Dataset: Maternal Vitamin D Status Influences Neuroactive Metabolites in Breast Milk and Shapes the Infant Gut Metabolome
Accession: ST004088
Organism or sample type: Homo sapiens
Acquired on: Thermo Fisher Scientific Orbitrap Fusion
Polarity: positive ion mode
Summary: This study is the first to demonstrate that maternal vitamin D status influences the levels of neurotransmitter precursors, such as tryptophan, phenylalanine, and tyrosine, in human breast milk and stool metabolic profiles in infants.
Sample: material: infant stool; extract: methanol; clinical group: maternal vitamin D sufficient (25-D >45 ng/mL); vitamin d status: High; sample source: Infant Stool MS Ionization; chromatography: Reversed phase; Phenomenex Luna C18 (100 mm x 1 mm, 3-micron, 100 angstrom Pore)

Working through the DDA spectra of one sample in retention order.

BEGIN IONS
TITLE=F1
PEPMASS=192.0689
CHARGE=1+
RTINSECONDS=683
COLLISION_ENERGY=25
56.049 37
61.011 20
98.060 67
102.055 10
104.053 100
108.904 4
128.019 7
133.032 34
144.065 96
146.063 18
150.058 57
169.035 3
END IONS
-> Putatively N-acetyl-dl-methionine (C7H13NO3S, [M+H]+): CSCCC(NC(C)=O)C(=O)O The isomer CCCC(=O)NC(CS)C(=O)O fits about as well.
Assigned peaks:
- m/z 56.049 C3H6N+
- m/z 61.011 C2H5S+
- m/z 98.060 C5H8NO+ (C2H6O2S lost)
- m/z 102.055 C4H8NO2+ (C3H6OS lost)
- m/z 104.053 C4H10NS+ (C3H4O3 lost)
- m/z 133.032 C5H9O2S+ (C2H5NO lost)
- m/z 144.065 C6H10NO3+ (CH4S lost)
- m/z 146.063 C6H12NOS+ (CH2O2 lost)
- m/z 150.058 C5H12NO2S+ (C2H2O lost)

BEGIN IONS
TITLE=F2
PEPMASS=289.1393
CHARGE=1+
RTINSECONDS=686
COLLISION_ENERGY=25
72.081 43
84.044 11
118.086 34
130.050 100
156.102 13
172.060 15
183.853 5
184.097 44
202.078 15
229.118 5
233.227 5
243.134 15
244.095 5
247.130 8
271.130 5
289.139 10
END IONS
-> C12H21N2O6+; most likely C12H20N2O6 as [M+H]+. No structure assigned. Estimated probability 0.98.
Assigned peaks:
- m/z 72.081 C4H10N+
- m/z 84.044 C4H6NO+
- m/z 118.086 C5H12NO2+
- m/z 130.050 C5H8NO3+
- m/z 156.102 C8H14NO2+
- m/z 172.060 C7H10NO4+
- m/z 184.097 C9H14NO3+
- m/z 229.118 C10H17N2O4+ (C2H4O2 lost)
- m/z 243.134 C11H19N2O4+ (CH2O2 lost)
- m/z 289.139 precursor
Candidates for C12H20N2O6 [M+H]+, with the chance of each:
- CC(=O)NC(CCC(=O)NC(C(=O)O)C(C)C)C(=O)O (in silico) 22%
- something else 78%

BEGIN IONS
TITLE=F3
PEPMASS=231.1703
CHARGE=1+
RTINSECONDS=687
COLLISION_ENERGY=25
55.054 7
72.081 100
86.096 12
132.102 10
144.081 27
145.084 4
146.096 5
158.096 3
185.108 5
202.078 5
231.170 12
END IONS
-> C11H23N2O3+; most likely C11H22N2O3 as [M+H]+. No structure assigned. Class: Carboxylic acids and derivatives. Estimated probability 0.97.
Assigned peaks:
- m/z 55.054 C4H7+
- m/z 72.081 C4H10N+
- m/z 86.096 C5H12N+
- m/z 132.102 C6H14NO2+ (C5H9NO lost)
- m/z 146.096 C10H12N+ (CH11NO3 lost)
- m/z 231.170 precursor
Candidates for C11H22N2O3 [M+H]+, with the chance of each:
- Valylleucine, CC(C)CC(NC(=O)C(N)C(C)C)C(=O)O 8%
- ValylIsoleucine, CCC(C)C(NC(=O)C(N)C(C)C)C(=O)O 5%
- something else 87%

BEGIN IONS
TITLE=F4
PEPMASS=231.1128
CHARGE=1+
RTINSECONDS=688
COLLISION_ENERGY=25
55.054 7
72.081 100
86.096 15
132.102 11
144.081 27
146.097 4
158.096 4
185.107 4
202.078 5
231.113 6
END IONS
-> C13H15N2O2+; most likely C13H14N2O2 as [M+H]+. No structure assigned. Estimated probability 0.93.
Assigned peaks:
- m/z 55.054 C4H7+
- m/z 72.081 C4H10N+
- m/z 144.081 C10H10N+ (C3H5NO2 lost)
- m/z 231.113 precursor
Candidates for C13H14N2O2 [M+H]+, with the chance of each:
- CN1Cc2[nH]c3ccccc3c2CC1C(=O)O 15%
- Cc1cccc2c3c([nH]c12)CNC(C(=O)O)C3 6%
- Cc1ccc2[nH]c3c(c2c1)CC(C(=O)O)NC3 5%
- something else 74%

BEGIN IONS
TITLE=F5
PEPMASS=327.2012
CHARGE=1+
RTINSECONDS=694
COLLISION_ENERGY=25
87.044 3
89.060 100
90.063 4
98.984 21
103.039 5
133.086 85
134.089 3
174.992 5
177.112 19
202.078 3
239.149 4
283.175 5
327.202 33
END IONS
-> Composition C14H31O8+; not identified further. Estimated probability 1.00.
Assigned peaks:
- m/z 89.060 C4H9O2+
- m/z 103.039 C4H7O3+
- m/z 133.086 C6H13O3+
- m/z 177.112 C8H17O4+
- m/z 283.175 C12H27O7+ (C2H4O lost)
- m/z 327.202 precursor

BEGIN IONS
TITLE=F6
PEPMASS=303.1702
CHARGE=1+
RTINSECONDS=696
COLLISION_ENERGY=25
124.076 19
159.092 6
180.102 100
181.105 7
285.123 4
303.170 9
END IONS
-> Best ion formula, uncertain: C17H23N2O3+. Estimated probability 0.53.
Assigned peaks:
- m/z 124.076 C7H10NO+
- m/z 159.092 C10H11N2+
- m/z 180.102 C10H14NO2+
- m/z 303.170 precursor

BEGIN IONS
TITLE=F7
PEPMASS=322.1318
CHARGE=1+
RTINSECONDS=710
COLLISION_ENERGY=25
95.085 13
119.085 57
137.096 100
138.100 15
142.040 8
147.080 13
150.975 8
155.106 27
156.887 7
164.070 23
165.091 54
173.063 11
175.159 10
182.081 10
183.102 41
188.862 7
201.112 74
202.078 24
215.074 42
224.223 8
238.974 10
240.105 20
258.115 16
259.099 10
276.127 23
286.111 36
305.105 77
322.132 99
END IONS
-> C13H24NO6S+; most likely C13H23NO6S as [M+H]+. No structure assigned. Estimated probability 0.95.
Assigned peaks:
- m/z 95.085 C7H11+
- m/z 119.085 C9H11+
- m/z 137.096 C9H13O+
- m/z 147.080 C10H11O+
- m/z 155.106 C9H15O2+
- m/z 164.070 C9H10NO2+
- m/z 165.091 C10H13O2+
- m/z 173.063 C8H13O2S+
- m/z 182.081 C9H12NO3+
- m/z 183.102 C10H15O3+
- m/z 201.112 C10H17O4+
- m/z 215.074 C10H15O3S+
- m/z 240.105 C12H18NO2S+ (CH6O4 lost)
- m/z 258.115 C12H20NO3S+ (CH2O2 + H2O lost)
- m/z 259.099 C12H19O4S+ (CH5NO2 lost)
- m/z 276.127 C12H22NO4S+ (CH2O2 lost)
- m/z 286.111 C13H20NO4S+ (2 H2O lost)
- m/z 305.105 C13H21O6S+ (NH3 lost)
- m/z 322.132 precursor
Candidates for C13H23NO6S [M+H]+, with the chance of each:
- NC(CSC(CCCCCCC(=O)O)CC(=O)O)C(=O)O (in silico) 13%
- something else 87%

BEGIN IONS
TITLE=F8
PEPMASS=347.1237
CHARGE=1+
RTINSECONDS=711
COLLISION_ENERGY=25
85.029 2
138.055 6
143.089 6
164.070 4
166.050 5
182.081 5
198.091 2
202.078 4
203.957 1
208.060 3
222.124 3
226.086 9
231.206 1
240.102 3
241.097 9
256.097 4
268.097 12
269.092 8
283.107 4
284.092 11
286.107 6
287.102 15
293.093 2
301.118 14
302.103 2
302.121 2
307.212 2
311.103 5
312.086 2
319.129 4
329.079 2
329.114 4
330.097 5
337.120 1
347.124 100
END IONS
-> C17H19N2O6+; most likely C17H18N2O6 as [M+H]+. No structure assigned. Estimated probability 0.78.
Assigned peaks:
- m/z 85.029 C4H5O2+
- m/z 138.055 C7H8NO2+
- m/z 164.070 C9H10NO2+
- m/z 166.050 C8H8NO3+
- m/z 182.081 C9H12NO3+
- m/z 198.091 C13H12NO+
- m/z 208.060 C10H10NO4+
- m/z 226.086 C14H12NO2+
- m/z 240.102 C15H14NO2+
- m/z 241.097 C14H13N2O2+
- m/z 256.097 C15H14NO3+ (C2H5NO3 lost)
- m/z 268.097 C16H14NO3+ (CH5NO3 lost)
- m/z 269.092 C15H13N2O3+ (C2H6O3 lost)
- m/z 283.107 C16H15N2O3+ (CH2O2 + H2O lost)
- m/z 284.092 C16H14NO4+ (CH5NO2 lost)
- m/z 286.107 C16H16NO4+ (CH3NO2 lost)
- m/z 287.102 C15H15N2O4+ (C2H4O2 lost)
- m/z 293.093 C17H13N2O3+ (3 H2O lost)
- m/z 301.118 C16H17N2O4+ (CH2O2 lost)
- m/z 302.103 C16H16NO5+ (CH3NO lost)
- m/z 311.103 C17H15N2O4+ (2 H2O lost)
- m/z 312.086 C17H14NO5+ (H2O + NH3 lost)
- m/z 319.129 C16H19N2O5+ (CO lost)
- m/z 329.114 C17H17N2O5+ (H2O lost)
- m/z 330.097 C17H16NO6+ (NH3 lost)
- m/z 347.124 precursor

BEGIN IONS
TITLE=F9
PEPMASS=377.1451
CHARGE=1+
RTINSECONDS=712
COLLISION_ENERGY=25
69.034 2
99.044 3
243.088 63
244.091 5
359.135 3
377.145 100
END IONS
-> C17H20N4O6, seen as [M+H]+. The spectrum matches Riboflavin, Cc1cc2nc3c(=O)[nH]c(=O)nc-3n(CC(O)C(O)C(O)CO)c2cc1C (MSI level 2).
Assigned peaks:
- m/z 69.034 C4H5O+
- m/z 99.044 C5H7O2+
- m/z 243.088 C12H11N4O2+
- m/z 359.135 C17H19N4O5+ (H2O lost)
- m/z 377.145 precursor

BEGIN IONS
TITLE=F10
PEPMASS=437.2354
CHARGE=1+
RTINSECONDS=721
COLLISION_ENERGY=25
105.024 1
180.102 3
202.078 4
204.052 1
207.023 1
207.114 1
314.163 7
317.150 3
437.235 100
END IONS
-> Unknown.

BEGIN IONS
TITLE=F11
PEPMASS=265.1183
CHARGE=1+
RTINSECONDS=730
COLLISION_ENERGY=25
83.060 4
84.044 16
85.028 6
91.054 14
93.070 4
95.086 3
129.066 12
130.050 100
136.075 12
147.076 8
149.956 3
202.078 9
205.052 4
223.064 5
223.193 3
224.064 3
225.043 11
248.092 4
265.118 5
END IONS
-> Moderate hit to Phenylacetylglutamine, NC(=O)CCC(NC(=O)Cc1ccccc1)C(=O)O; C13H16N2O4 as [M+H]+. The formula is firmer than the structure.
Assigned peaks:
- m/z 83.060 C4H7N2+
- m/z 84.044 C4H6NO+
- m/z 91.054 C7H7+
- m/z 129.066 C5H9N2O2+
- m/z 130.050 C5H8NO3+
- m/z 136.075 C8H10NO+
- m/z 147.076 C5H11N2O3+
- m/z 248.092 C13H14NO4+ (NH3 lost)
- m/z 265.118 precursor

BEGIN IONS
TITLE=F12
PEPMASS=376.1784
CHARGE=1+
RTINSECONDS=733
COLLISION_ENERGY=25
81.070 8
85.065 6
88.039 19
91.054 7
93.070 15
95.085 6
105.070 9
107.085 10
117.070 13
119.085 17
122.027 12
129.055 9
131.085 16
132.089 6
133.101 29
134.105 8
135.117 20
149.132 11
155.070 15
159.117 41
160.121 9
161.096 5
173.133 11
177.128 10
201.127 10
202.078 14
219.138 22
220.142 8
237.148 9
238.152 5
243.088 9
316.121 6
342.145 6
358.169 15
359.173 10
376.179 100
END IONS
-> Best ion formula, uncertain: C17H30NO6S+. Estimated probability 0.78.
Assigned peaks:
- m/z 81.070 C6H9+
- m/z 85.065 C5H9O+
- m/z 88.039 C3H6NO2+
- m/z 91.054 C7H7+
- m/z 93.070 C7H9+
- m/z 95.085 C7H11+
- m/z 105.070 C8H9+
- m/z 107.085 C8H11+
- m/z 117.070 C9H9+
- m/z 119.085 C9H11+
- m/z 122.027 C3H8NO2S+
- m/z 129.055 C6H9O3+
- m/z 131.085 C10H11+
- m/z 133.101 C10H13+
- m/z 135.117 C10H15+
- m/z 149.132 C11H17+
- m/z 155.070 C8H11O3+
- m/z 159.117 C12H15+
- m/z 161.096 C11H13O+
- m/z 173.133 C13H17+
- m/z 177.128 C12H17O+
- m/z 201.127 C14H17O+
- m/z 219.138 C14H19O2+
- m/z 237.148 C14H21O3+
- m/z 316.121 C14H22NO5S+ (C3H8O lost)
- m/z 358.169 C17H28NO5S+ (H2O lost)
- m/z 376.179 precursor

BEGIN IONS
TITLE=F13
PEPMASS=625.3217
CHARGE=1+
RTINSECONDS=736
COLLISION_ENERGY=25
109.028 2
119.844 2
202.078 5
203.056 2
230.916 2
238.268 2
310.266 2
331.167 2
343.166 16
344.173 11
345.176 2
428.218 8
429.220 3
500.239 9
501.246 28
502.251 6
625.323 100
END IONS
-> Unassigned.

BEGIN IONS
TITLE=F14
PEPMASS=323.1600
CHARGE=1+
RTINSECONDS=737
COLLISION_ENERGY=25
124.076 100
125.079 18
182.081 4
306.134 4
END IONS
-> Composition C16H23N2O5+; not identified further. Estimated probability 0.98.
Assigned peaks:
- m/z 124.076 C7H10NO+

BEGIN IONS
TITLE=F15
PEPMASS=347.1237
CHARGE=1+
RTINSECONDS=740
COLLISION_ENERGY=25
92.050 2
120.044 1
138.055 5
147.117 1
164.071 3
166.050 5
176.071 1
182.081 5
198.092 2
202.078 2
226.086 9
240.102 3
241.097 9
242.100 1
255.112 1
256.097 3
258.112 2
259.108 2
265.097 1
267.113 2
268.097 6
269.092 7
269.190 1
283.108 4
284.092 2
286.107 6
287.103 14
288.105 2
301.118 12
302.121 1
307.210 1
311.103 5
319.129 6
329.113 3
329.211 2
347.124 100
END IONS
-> C17H19N2O6+; most likely C17H18N2O6 as [M+H]+. No structure assigned. Estimated probability 0.80.
Assigned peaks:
- m/z 92.050 C6H6N+
- m/z 120.044 C7H6NO+
- m/z 138.055 C7H8NO2+
- m/z 147.117 C11H15+
- m/z 164.071 C9H10NO2+
- m/z 166.050 C8H8NO3+
- m/z 176.071 C10H10NO2+
- m/z 182.081 C9H12NO3+
- m/z 198.092 C13H12NO+
- m/z 226.086 C14H12NO2+
- m/z 240.102 C15H14NO2+
- m/z 241.097 C14H13N2O2+
- m/z 255.112 C15H15N2O2+ (C2H4O4 lost)
- m/z 256.097 C15H14NO3+ (C2H5NO3 lost)
- m/z 258.112 C15H16NO3+ (C2H3NO3 lost)
- m/z 259.108 C14H15N2O3+ (C3H4O3 lost)
- m/z 265.097 C16H13N2O2+ (CH6O4 lost)
- m/z 267.113 C16H15N2O2+ (CH4O4 lost)
- m/z 268.097 C16H14NO3+ (CH5NO3 lost)
- m/z 269.092 C15H13N2O3+ (C2H6O3 lost)
- m/z 283.108 C16H15N2O3+ (CH2O2 + H2O lost)
- m/z 284.092 C16H14NO4+ (CH5NO2 lost)
- m/z 286.107 C16H16NO4+ (CH3NO2 lost)
- m/z 287.103 C15H15N2O4+ (C2H4O2 lost)
- m/z 301.118 C16H17N2O4+ (CH2O2 lost)
- m/z 311.103 C17H15N2O4+ (2 H2O lost)
- m/z 319.129 C16H19N2O5+ (CO lost)
- m/z 329.113 C17H17N2O5+ (H2O lost)
- m/z 347.124 precursor

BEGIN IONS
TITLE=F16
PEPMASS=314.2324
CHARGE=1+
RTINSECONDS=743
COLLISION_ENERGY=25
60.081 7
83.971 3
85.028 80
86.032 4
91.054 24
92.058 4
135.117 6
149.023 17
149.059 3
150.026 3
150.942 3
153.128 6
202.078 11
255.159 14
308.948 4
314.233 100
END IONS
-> acylcarnitine; CAR 10:1; C17H31NO4; [M+H]+.
Assigned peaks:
- m/z 60.081 C3H10N+
- m/z 85.028 C4H5O2+
- m/z 91.054 C7H7+
- m/z 135.117 C10H15+
- m/z 149.059 C9H9O2+
- m/z 153.128 C10H17O+
- m/z 255.159 C14H23O4+ (C3H9N lost)
- m/z 314.233 precursor

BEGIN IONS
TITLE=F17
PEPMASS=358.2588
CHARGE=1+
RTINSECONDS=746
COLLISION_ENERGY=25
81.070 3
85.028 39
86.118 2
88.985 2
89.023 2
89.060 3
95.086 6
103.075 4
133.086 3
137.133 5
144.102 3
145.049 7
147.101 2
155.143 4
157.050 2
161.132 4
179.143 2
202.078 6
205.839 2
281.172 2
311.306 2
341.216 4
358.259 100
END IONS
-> Fragments are those of a acylcarnitine. Mass fits CAR 12:1;O, C19H35NO5, as [M+H]+.
Assigned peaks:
- m/z 81.070 C6H9+
- m/z 85.028 C4H5O2+
- m/z 89.023 C3H5O3+
- m/z 95.086 C7H11+
- m/z 103.075 C5H11O2+
- m/z 137.133 C10H17+
- m/z 144.102 C7H14NO2+
- m/z 145.049 C6H9O4+
- m/z 147.101 C7H15O3+
- m/z 155.143 C10H19O+
- m/z 157.050 C7H9O4+
- m/z 161.132 C12H17+
- m/z 179.143 C12H19O+
- m/z 358.259 precursor

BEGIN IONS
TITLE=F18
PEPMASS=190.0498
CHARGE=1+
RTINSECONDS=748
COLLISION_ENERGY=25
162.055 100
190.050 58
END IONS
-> C10H8NO3+; most likely C10H7NO3 as [M+H]+. No structure assigned. Estimated probability 0.88.
Assigned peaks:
- m/z 162.055 C9H8NO2+ (CO lost)
- m/z 190.050 precursor
Candidates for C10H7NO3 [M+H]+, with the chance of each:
- Kynurenic acid, O=C(O)c1cc(=O)c2ccccc2[nH]1 44%
- something else 56%
